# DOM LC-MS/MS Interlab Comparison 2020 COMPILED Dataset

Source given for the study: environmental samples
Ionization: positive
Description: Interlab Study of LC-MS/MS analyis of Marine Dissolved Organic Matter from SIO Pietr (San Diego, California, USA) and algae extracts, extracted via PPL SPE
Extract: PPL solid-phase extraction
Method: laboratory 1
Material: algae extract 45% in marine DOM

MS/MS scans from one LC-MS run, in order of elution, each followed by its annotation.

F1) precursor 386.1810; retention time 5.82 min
231.1022 -> I=17; 245.1179 -> I=26 <C15H17O3+>; 259.1329 -> I=27 <C16H19O3+>; 263.1281 -> I=16 <C15H19O4+>; 273.1125 -> I=21 <C16H17O4+>; 277.1437 -> I=22 <C16H21O4+>; 287.1280 -> I=35 <C17H19O4+>; 291.1230 -> I=27 <C16H19O5+>; 305.1385 -> I=53 <C17H21O5+>; 309.1337 -> I=17 <C16H21O6+>; 319.1176 -> I=22 <C17H19O6+>; 323.1489 -> I=44 <C17H23O6+>; 333.1334 -> I=53 <C18H21O6+>; 333.1700 -> I=28; 337.1283 -> I=21 <C17H21O7+>; 351.1438 -> I=100 <C18H23O7+>; 351.1808 -> I=30; 369.1545 -> I=47 <C18H25O8+>
Annotation: Ion C18H28NO8+, likely [M+NH4]+ of C18H24O8; structure open.

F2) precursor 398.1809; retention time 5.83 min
243.1386 -> I=17 <C16H19O2+>; 257.1174 -> I=20 <C16H17O3+>; 271.1330 -> I=25 <C17H19O3+>; 275.1278 -> I=19 <C16H19O4+>; 285.1123 -> I=19 <C17H17O4+>; 289.1436 -> I=26 <C17H21O4+>; 299.1281 -> I=29 <C18H19O4+>; 299.1641 -> I=17; 303.1230 -> I=30 <C17H19O5+>; 317.1385 -> I=59 <C18H21O5+>; 317.1750 -> I=25; 321.1337 -> I=19 <C17H21O6+>; 335.1494 -> I=52 <C18H23O6+>; 345.1333 -> I=43 <C19H21O6+>; 345.1705 -> I=32; 363.1439 -> I=100 <C19H23O7+>; 363.1818 -> I=40; 381.1545 -> I=71 <C19H25O8+>
Annotation: Ion C19H28NO8+, likely [M+NH4]+ of C19H24O8; structure open.

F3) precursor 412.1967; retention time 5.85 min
271.1330 -> I=24 <C17H19O3+>; 285.1486 -> I=21 <C18H21O3+>; 289.1431 -> I=18 <C17H21O4+>; 299.1278 -> I=19 <C18H19O4+>; 303.1591 -> I=23 <C18H23O4+>; 313.1437 -> I=39 <C19H21O4+>; 317.1386 -> I=25 <C18H21O5+>; 331.1180 -> I=16 <C18H19O6+>; 331.1543 -> I=59 <C19H23O5+>; 335.1490 -> I=15 <C18H23O6+>; 341.1385 -> I=21 <C20H21O5+>; 349.1277 -> I=18 <C18H21O7+>; 349.1654 -> I=35 <C19H25O6+>; 359.1492 -> I=55 <C20H23O6+>; 377.1213 -> I=22; 377.1602 -> I=100 <C20H25O7+>; 395.1310 -> I=19; 395.1705 -> I=60 <C20H27O8+>
Annotation: Ion C20H30NO8+, likely [M+NH4]+ of C20H26O8; structure open.

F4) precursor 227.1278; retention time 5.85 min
99.0441 -> I=32 <C5H7O2+>; 107.0492 -> I=11 <C7H7O+>; 107.0856 -> I=7 <C8H11+>; 109.0649 -> I=7 <C7H9O+>; 121.1013 -> I=10; 127.0754 -> I=10 <C7H11O2+>; 131.0857 -> I=7 <C10H11+>; 139.1117 -> I=7 <C9H15O+>; 145.1013 -> I=16 <C11H13+>; 149.0962 -> I=7 <C10H13O+>; 155.0856 -> I=23 <C12H11+>; 163.1118 -> I=13 <C11H15O+>; 167.1068 -> I=10 <C10H15O2+>; 173.0962 -> I=43 <C12H13O+>; 181.1224 -> I=30 <C11H17O2+>; 191.1067 -> I=100 <C12H15O2+>; 209.1174 -> I=22 <C12H17O3+>; 227.1278 -> I=23 <C12H19O4+ (precursor)>
Annotation: Ion formula C12H19O4+; adduct and structure open.

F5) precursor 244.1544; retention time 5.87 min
99.0441 -> I=8 <C5H7O2+>; 107.0492 -> I=6 <C7H7O+>; 109.0648 -> I=7 <C7H9O+>; 111.0804 -> I=5 <C7H11O+>; 121.1012 -> I=5; 127.0754 -> I=31 <C7H11O2+>; 131.0857 -> I=4 <C10H11+>; 137.0597 -> I=7; 145.1012 -> I=10 <C11H13+>; 155.0704 -> I=7 <C8H11O3+>; 155.0856 -> I=13 <C12H11+>; 163.1118 -> I=11 <C11H15O+>; 167.1069 -> I=5 <C10H15O2+>; 173.0961 -> I=27 <C12H13O+>; 181.1223 -> I=8 <C11H17O2+>; 191.1067 -> I=100 <C12H15O2+>; 209.1173 -> I=47 <C12H17O3+>; 227.1279 -> I=99 <C12H19O4+>
Annotation: Ion formula C12H22NO4+; adduct and structure open.

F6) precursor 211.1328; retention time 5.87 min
81.0701 -> I=3; 91.0543 -> I=4 <C7H7+>; 93.0699 -> I=3; 95.0492 -> I=43 <C6H7O+>; 97.0648 -> I=5 <C6H9O+>; 105.0336 -> I=55 <C7H5O+>; 105.0698 -> I=4 <C8H9+>; 107.0855 -> I=2; 109.0648 -> I=4; 133.1012 -> I=8 <C10H13+>; 135.0804 -> I=5 <C9H11O+>; 147.1169 -> I=4 <C11H15+>; 149.0598 -> I=100 <C9H9O2+>; 151.1118 -> I=6 <C10H15O+>; 165.1273 -> I=3; 175.1118 -> I=4; 193.1223 -> I=9 <C12H17O2+>; 211.1327 -> I=10 <C12H19O3+ (precursor)>
Annotation: Ion formula C12H19O3+; adduct and structure open.

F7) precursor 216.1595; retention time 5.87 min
93.0699 -> I=4; 95.0855 -> I=3; 107.0855 -> I=3; 109.1013 -> I=2; 119.0856 -> I=4; 121.1012 -> I=28; 123.0804 -> I=25 <C8H11O+>; 135.1168 -> I=13 <C10H15+>; 145.1012 -> I=4 <C11H13+>; 153.1274 -> I=5 <C10H17O+>; 163.1118 -> I=34 <C11H15O+>; 181.1223 -> I=100 <C11H17O2+>; 198.1485 -> I=2; 199.1328 -> I=10 <C11H19O3+>
Annotation: Ion C11H22NO3+, likely [M+NH4]+ of C11H18O3; structure open.
Ranked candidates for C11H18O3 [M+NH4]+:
5-(6-oxoheptyl)oxolan-2-one, CC(=O)CCCCCC1CCC(=O)O1 0.30
undecane-2,5,10-trione, CC(=O)CCCCC(=O)CCC(C)=O 0.12
CC(=O)CCCCC1OC(=O)CC1C (in silico) 0.04
not listed 0.54

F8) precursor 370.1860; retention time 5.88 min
229.1229 -> I=19 <C15H17O2+>; 243.1383 -> I=24 <C16H19O2+>; 245.1537 -> I=13 <C16H21O2+>; 247.1337 -> I=13 <C15H19O3+>; 257.1179 -> I=15 <C16H17O3+>; 261.1479 -> I=15 <C16H21O3+>; 271.1331 -> I=29 <C17H19O3+>; 275.1277 -> I=22 <C16H19O4+>; 289.1434 -> I=48 <C17H21O4+>; 293.1386 -> I=17 <C16H21O5+>; 307.1177 -> I=17 <C16H19O6+>; 307.1540 -> I=46 <C17H23O5+>; 317.1387 -> I=55 <C18H21O5+>; 335.1124 -> I=23; 335.1491 -> I=100 <C18H23O6+>; 335.1855 -> I=17; 353.1220 -> I=20; 353.1600 -> I=75 <C18H25O7+>
Annotation: Ion C18H28NO7+, likely [M+NH4]+ of C18H24O7; structure open.

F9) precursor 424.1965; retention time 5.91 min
255.1386 -> I=20 <C17H19O2+>; 283.1331 -> I=19 <C18H19O3+>; 297.1485 -> I=30 <C19H21O3+>; 301.1434 -> I=16 <C18H21O4+>; 311.1282 -> I=17 <C19H19O4+>; 315.1592 -> I=26 <C19H23O4+>; 325.1437 -> I=31 <C20H21O4+>; 329.1386 -> I=20 <C19H21O5+>; 343.1542 -> I=60 <C20H23O5+>; 347.1481 -> I=16 <C19H23O6+>; 361.1274 -> I=15 <C19H21O7+>; 361.1645 -> I=51 <C20H25O6+>; 371.1486 -> I=53 <C21H23O6+>; 371.1875 -> I=22; 389.1207 -> I=18; 389.1602 -> I=100 <C21H25O7+>; 389.1982 -> I=15; 407.1716 -> I=79 <C21H27O8+>
Annotation: Ion formula C21H30NO8+; adduct and structure open.

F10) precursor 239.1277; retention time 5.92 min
85.0286 -> I=65 <C4H5O2+>; 97.0649 -> I=100 <C6H9O+>; 109.1012 -> I=40 <C8H13+>; 111.0805 -> I=34 <C7H11O+>; 123.0441 -> I=46 <C7H7O2+>; 123.0805 -> I=62 <C8H11O+>; 133.1013 -> I=41 <C10H13+>; 137.0962 -> I=42 <C9H13O+>; 153.0910 -> I=38 <C9H13O2+>; 161.0961 -> I=52 <C11H13O+>; 163.0755 -> I=50 <C10H11O2+>; 175.1119 -> I=52 <C12H15O+>; 179.1066 -> I=71 <C11H15O2+>; 181.0860 -> I=80 <C10H13O3+>; 193.1225 -> I=88 <C12H17O2+>; 203.1066 -> I=69 <C13H15O2+>; 221.1173 -> I=98 <C13H17O3+>; 239.1271 -> I=99 <C13H19O4+ (precursor)>
Annotation: Ion formula C13H19O4+; adduct and structure open.

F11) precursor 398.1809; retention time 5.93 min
87.0442 -> I=23 <C4H7O2+>; 257.1173 -> I=26 <C16H17O3+>; 271.1330 -> I=24 <C17H19O3+>; 289.1435 -> I=27 <C17H21O4+>; 299.1279 -> I=31 <C18H19O4+>; 299.1642 -> I=23; 303.1226 -> I=27 <C17H19O5+>; 303.1592 -> I=21 <C18H23O4+>; 317.1385 -> I=50 <C18H21O5+>; 317.1750 -> I=28; 321.1335 -> I=20 <C17H21O6+>; 335.1491 -> I=49 <C18H23O6+>; 345.1334 -> I=47 <C19H21O6+>; 345.1704 -> I=38; 363.1437 -> I=100 <C19H23O7+>; 363.1816 -> I=54; 381.1544 -> I=62 <C19H25O8+>; 381.1930 -> I=20
Annotation: Ion C19H28NO8+, likely [M+NH4]+ of C19H24O8; structure open.

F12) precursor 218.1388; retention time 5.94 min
79.0544 -> I=2; 81.0700 -> I=3; 95.0855 -> I=6 <C7H11+>; 105.0699 -> I=10 <C8H9+>; 123.0804 -> I=40 <C8H11O+>; 133.0647 -> I=4 <C9H9O+>; 141.0909 -> I=4; 151.0753 -> I=100 <C9H11O2+>; 169.0859 -> I=5 <C9H13O3+>; 183.1015 -> I=30 <C10H15O3+>; 187.0964 -> I=5 <C9H15O4+>; 201.1120 -> I=13 <C10H17O4+>
Annotation: Ion formula C10H20NO4+; adduct and structure open.

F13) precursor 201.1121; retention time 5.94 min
79.0544 -> I=5 <C6H7+>; 81.0700 -> I=7 <C6H9+>; 95.0855 -> I=16 <C7H11+>; 105.0699 -> I=21 <C8H9+>; 123.0804 -> I=86 <C8H11O+>; 133.0647 -> I=7 <C9H9O+>; 141.0910 -> I=4 <C8H13O2+>; 151.0753 -> I=100 <C9H11O2+>; 169.0859 -> I=3; 183.1015 -> I=7 <C10H15O3+>
Annotation: Ion formula C10H17O4+; adduct and structure open.

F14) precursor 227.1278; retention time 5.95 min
83.0494 -> I=28 <C5H7O+>; 99.0441 -> I=27 <C5H7O2+>; 107.0856 -> I=36 <C8H11+>; 109.0648 -> I=34 <C7H9O+>; 111.0441 -> I=96 <C6H7O2+>; 111.0805 -> I=36 <C7H11O+>; 121.1013 -> I=53; 123.0805 -> I=58 <C8H11O+>; 135.1169 -> I=31 <C10H15+>; 145.1013 -> I=34 <C11H13+>; 149.0963 -> I=37 <C10H13O+>; 153.1275 -> I=45 <C10H17O+>; 163.1118 -> I=100 <C11H15O+>; 169.0860 -> I=27 <C9H13O3+>; 173.0962 -> I=28 <C12H13O+>; 181.1224 -> I=100 <C11H17O2+>; 191.1067 -> I=86 <C12H15O2+>; 209.1172 -> I=40 <C12H17O3+>
Annotation: Formula only (level 4): ion C12H19O4+; adduct uncertain.

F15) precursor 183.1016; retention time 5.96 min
79.0544 -> I=7 <C6H7+>; 81.0701 -> I=8 <C6H9+>; 93.0700 -> I=4; 95.0856 -> I=21 <C7H11+>; 105.0700 -> I=29 <C8H9+>; 107.0856 -> I=6 <C8H11+>; 109.0649 -> I=4; 111.0805 -> I=3; 113.9638 -> I=4; 119.0857 -> I=4; 123.0805 -> I=100 <C8H11O+>; 123.1165 -> I=3; 133.0648 -> I=5 <C9H9O+>; 147.1169 -> I=6; 151.0755 -> I=57 <C9H11O2+>; 165.0911 -> I=3; 165.1278 -> I=4; 183.1015 -> I=4 <C10H15O3+ (precursor)>
Annotation: Ion formula C10H15O3+; adduct and structure open.

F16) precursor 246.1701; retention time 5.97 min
81.0701 -> I=4; 91.0543 -> I=3; 93.0700 -> I=3; 95.0492 -> I=3; 101.0234 -> I=3; 107.0856 -> I=4 <C8H11+>; 111.0805 -> I=5 <C7H11O+>; 111.1168 -> I=3; 113.0597 -> I=3; 123.1168 -> I=3; 133.1012 -> I=3; 147.1168 -> I=16 <C11H15+>; 151.1119 -> I=6 <C10H15O+>; 165.1275 -> I=25 <C11H17O+>; 175.1119 -> I=4 <C12H15O+>; 183.1380 -> I=58 <C11H19O2+>; 193.1224 -> I=15 <C12H17O2+>; 211.1329 -> I=100 <C12H19O3+>
Annotation: Ion C12H24NO4+, likely [M+NH4]+ of C12H20O4; structure open.

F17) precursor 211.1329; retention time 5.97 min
81.0701 -> I=27 <C6H9+>; 91.0543 -> I=23 <C7H7+>; 93.0700 -> I=29 <C7H9+>; 95.0492 -> I=33 <C6H7O+>; 95.0856 -> I=16 <C7H11+>; 105.0700 -> I=24 <C8H9+>; 107.0856 -> I=35 <C8H11+>; 109.0649 -> I=19 <C7H9O+>; 111.0805 -> I=36 <C7H11O+>; 113.0597 -> I=27 <C6H9O2+>; 119.0856 -> I=18 <C9H11+>; 133.1012 -> I=19 <C10H13+>; 147.1169 -> I=76 <C11H15+>; 151.1118 -> I=25 <C10H15O+>; 165.1275 -> I=83 <C11H17O+>; 183.1380 -> I=100 <C11H19O2+>; 193.1224 -> I=36 <C12H17O2+>; 211.1330 -> I=81 <C12H19O3+ (precursor)>
Annotation: Ion formula C12H19O3+; adduct and structure open. Possibly formed in the source.

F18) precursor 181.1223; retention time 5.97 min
79.0545 -> I=2; 81.0338 -> I=3; 93.0700 -> I=6 <C7H9+>; 95.0492 -> I=100 <C6H7O+>; 95.0856 -> I=3; 99.0441 -> I=5 <C5H7O2+>; 107.0856 -> I=7 <C8H11+>; 109.0649 -> I=30 <C7H9O+>; 121.1012 -> I=10; 123.0805 -> I=90 <C8H11O+>; 135.1169 -> I=5 <C10H15+>; 145.1012 -> I=4; 163.1118 -> I=28 <C11H15O+>; 181.1223 -> I=33 <C11H17O2+ (precursor)>
Annotation: Ion formula C11H17O2+; adduct and structure open.

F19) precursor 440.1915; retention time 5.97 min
299.1277 -> I=25 <C18H19O4+>; 313.1436 -> I=27 <C19H21O4+>; 317.1380 -> I=22 <C18H21O5+>; 327.1228 -> I=30 <C19H19O5+>; 331.1543 -> I=22 <C19H23O5+>; 341.1381 -> I=32 <C20H21O5+>; 341.1755 -> I=35; 345.1338 -> I=29 <C19H21O6+>; 359.1490 -> I=60 <C20H23O6+>; 359.1863 -> I=32; 369.1702 -> I=24; 377.1591 -> I=43 <C20H25O7+>; 387.1430 -> I=53 <C21H23O7+>; 387.1812 -> I=48; 405.1545 -> I=100 <C21H25O8+>; 405.1928 -> I=59; 408.2296 -> I=34; 423.1618 -> I=57
Annotation: Ion C21H30NO9+, likely [M+NH4]+ of C21H26O9; structure open.

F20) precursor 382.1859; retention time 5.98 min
241.1227 -> I=19 <C16H17O2+>; 255.1382 -> I=18 <C17H19O2+>; 259.1326 -> I=18 <C16H19O3+>; 273.1486 -> I=21 <C17H21O3+>; 283.1329 -> I=22 <C18H19O3+>; 287.1281 -> I=21 <C17H19O4+>; 301.1437 -> I=45 <C18H21O4+>; 305.1384 -> I=20 <C17H21O5+>; 319.1174 -> I=14 <C17H19O6+>; 319.1545 -> I=52 <C18H23O5+>; 329.1387 -> I=47 <C19H21O5+>; 329.1752 -> I=27; 347.1122 -> I=23; 347.1492 -> I=100 <C19H23O6+>; 347.1866 -> I=27; 365.1221 -> I=17; 365.1599 -> I=97 <C19H25O7+>; 382.1893 -> I=18 <C19H28NO7+ (precursor)>
Annotation: Ion formula C19H28NO7+; adduct and structure open.

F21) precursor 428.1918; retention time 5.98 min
257.1278 -> I=31; 285.1233 -> I=28; 287.1284 -> I=26 <C17H19O4+>; 301.1432 -> I=28 <C18H21O4+>; 315.1230 -> I=37 <C18H19O5+>; 317.1479 -> I=27 <C14H23NO7+•>; 329.1386 -> I=37 <C19H21O5+>; 329.1755 -> I=28; 333.1329 -> I=33 <C18H21O6+>; 347.1491 -> I=69 <C19H23O6+>; 361.1284 -> I=27 <C19H21O7+>; 365.1593 -> I=43 <C19H25O7+>; 366.1702 -> I=55; 375.1432 -> I=56 <C20H23O7+>; 375.1814 -> I=47; 393.1541 -> I=100 <C20H25O8+>; 393.1935 -> I=44; 411.1587 -> I=50
Annotation: Ion formula C20H30NO9+; adduct and structure open.

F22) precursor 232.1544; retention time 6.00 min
95.0856 -> I=7 <C7H11+>; 97.0649 -> I=18 <C6H9O+>; 101.0962 -> I=21 <C6H13O+>; 109.1013 -> I=2; 113.0961 -> I=7 <C7H13O+>; 129.0910 -> I=100 <C7H13O2+>; 137.0962 -> I=3; 151.1118 -> I=3; 155.1067 -> I=49 <C9H15O2+>; 157.0860 -> I=17 <C8H13O3+>; 165.0911 -> I=4; 179.1068 -> I=3; 197.1172 -> I=9 <C11H17O3+>; 215.1280 -> I=29 <C11H19O4+>
Annotation: Ion formula C11H22NO4+; adduct and structure open.

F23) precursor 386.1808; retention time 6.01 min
245.1176 -> I=34 <C15H17O3+>; 259.1331 -> I=23 <C16H19O3+>; 263.1281 -> I=19 <C15H19O4+>; 273.1123 -> I=33 <C16H17O4+>; 277.1437 -> I=21 <C16H21O4+>; 287.1281 -> I=25 <C17H19O4+>; 291.1230 -> I=30 <C16H19O5+>; 305.1385 -> I=53 <C17H21O5+>; 305.1752 -> I=25; 309.1331 -> I=19 <C16H21O6+>; 319.1181 -> I=23 <C17H19O6+>; 323.1487 -> I=50 <C17H23O6+>; 333.1332 -> I=57 <C18H21O6+>; 333.1701 -> I=40; 337.1283 -> I=25 <C17H21O7+>; 351.1435 -> I=100 <C18H23O7+>; 351.1808 -> I=31; 369.1538 -> I=58 <C18H25O8+>
Annotation: Ion C18H28NO8+, likely [M+NH4]+ of C18H24O8; structure open.

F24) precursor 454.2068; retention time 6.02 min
267.1386 -> I=15; 295.1335 -> I=15 <C19H19O3+>; 299.1280 -> I=16; 313.1438 -> I=25 <C19H21O4+>; 327.1592 -> I=19 <C20H23O4+>; 341.1384 -> I=24 <C20H21O5+>; 345.1707 -> I=16 <C20H25O5+>; 355.1536 -> I=35 <C21H23O5+>; 359.1492 -> I=27 <C20H23O6+>; 373.1265 -> I=15; 373.1651 -> I=44 <C21H25O6+>; 377.1611 -> I=19; 383.1858 -> I=16; 391.1794 -> I=36; 401.1563 -> I=44; 401.1978 -> I=19; 419.1713 -> I=100 <C22H27O8+>; 437.1848 -> I=36
Annotation: Ion C22H32NO9+, likely [M+NH4]+ of C22H28O9; structure open. Likely class: Prenol lipids.

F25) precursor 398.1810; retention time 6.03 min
229.1230 -> I=19 <C15H17O2+>; 257.1178 -> I=24 <C16H17O3+>; 271.1342 -> I=21; 289.1442 -> I=21 <C17H21O4+>; 299.1293 -> I=27; 299.1653 -> I=19; 303.1239 -> I=29 <C17H19O5+>; 317.1394 -> I=51 <C18H21O5+>; 317.1760 -> I=27; 327.1608 -> I=20; 331.1185 -> I=21 <C18H19O6+>; 335.1503 -> I=49 <C18H23O6+>; 345.1339 -> I=41 <C19H21O6+>; 345.1715 -> I=45; 363.1448 -> I=100 <C19H23O7+>; 363.1823 -> I=47; 381.1552 -> I=63 <C19H25O8+>; 381.1938 -> I=26
Annotation: Ion C19H28NO8+, likely [M+NH4]+ of C19H24O8; structure open.

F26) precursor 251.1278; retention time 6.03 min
107.0856 -> I=2 <C8H11+>; 111.0442 -> I=4 <C6H7O2+>; 133.0649 -> I=6 <C9H9O+>; 145.1013 -> I=3 <C11H13+>; 147.0804 -> I=4 <C10H11O+>; 149.0963 -> I=4 <C10H13O+>; 153.0549 -> I=3 <C8H9O3+>; 163.1119 -> I=2 <C11H15O+>; 167.0705 -> I=17 <C9H11O3+>; 167.1068 -> I=5 <C10H15O2+>; 173.0961 -> I=3 <C12H13O+>; 189.1275 -> I=24 <C13H17O+>; 191.1068 -> I=5 <C12H15O2+>; 193.0862 -> I=5 <C11H13O3+>; 205.1226 -> I=5 <C13H17O2+>; 209.1173 -> I=12 <C12H17O3+>; 233.1170 -> I=10 <C14H17O3+>; 251.1277 -> I=100 <C14H19O4+ (precursor)>
Annotation: Ion C14H19O4+, likely [M+H]+ of C14H18O4; structure open.

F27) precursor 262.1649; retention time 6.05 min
107.0856 -> I=8 <C8H11+>; 111.0442 -> I=81 <C6H7O2+>; 121.1012 -> I=15; 125.0961 -> I=6 <C8H13O+>; 131.0856 -> I=10 <C10H11+>; 135.0442 -> I=6 <C8H7O2+>; 149.0963 -> I=68 <C10H13O+>; 153.0548 -> I=7; 167.0703 -> I=11 <C9H11O3+>; 167.1068 -> I=18 <C10H15O2+>; 177.0912 -> I=33 <C11H13O2+>; 181.1225 -> I=15 <C11H17O2+>; 185.0809 -> I=22 <C9H13O4+>; 195.1017 -> I=100 <C11H15O3+>; 209.1172 -> I=8 <C12H17O3+>; 213.1122 -> I=26 <C11H17O4+>; 227.1280 -> I=65 <C12H19O4+>; 245.1384 -> I=6 <C12H21O5+>
Annotation: Ion C12H24NO5+, likely [M+NH4]+ of C12H20O5; structure open.

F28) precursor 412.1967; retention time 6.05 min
229.1226 -> I=19 <C15H17O2+>; 243.1389 -> I=16 <C16H19O2+>; 271.1341 -> I=23 <C17H19O3+>; 285.1497 -> I=25 <C18H21O3+>; 289.1445 -> I=16 <C17H21O4+>; 299.1290 -> I=23 <C18H19O4+>; 303.1604 -> I=20 <C18H23O4+>; 313.1446 -> I=30 <C19H21O4+>; 317.1398 -> I=26; 331.1553 -> I=55 <C19H23O5+>; 341.1400 -> I=16; 345.1346 -> I=16 <C19H21O6+>; 349.1284 -> I=16 <C18H21O7+>; 349.1662 -> I=41; 359.1503 -> I=56 <C20H23O6+>; 359.1876 -> I=15; 377.1596 -> I=100 <C20H25O7+>; 395.1718 -> I=58 <C20H27O8+>
Annotation: Ion C20H30NO8+, likely [M+NH4]+ of C20H26O8; structure open.

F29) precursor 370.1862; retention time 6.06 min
103.0754 -> I=50 <C5H11O2+>; 229.1228 -> I=21 <C15H17O2+>; 243.1378 -> I=21 <C16H19O2+>; 247.1335 -> I=17 <C15H19O3+>; 257.1173 -> I=18 <C16H17O3+>; 261.1486 -> I=18 <C16H21O3+>; 271.1327 -> I=27 <C17H19O3+>; 275.1277 -> I=26 <C16H19O4+>; 289.1433 -> I=48 <C17H21O4+>; 293.1385 -> I=24 <C16H21O5+>; 307.1537 -> I=48 <C17H23O5+>; 317.1382 -> I=52 <C18H21O5+>; 317.1747 -> I=17; 335.1125 -> I=19; 335.1487 -> I=100 <C18H23O6+>; 335.1855 -> I=23; 353.1217 -> I=19; 353.1593 -> I=68 <C18H25O7+>
Annotation: Ion C18H28NO7+, likely [M+NH4]+ of C18H24O7; structure open.
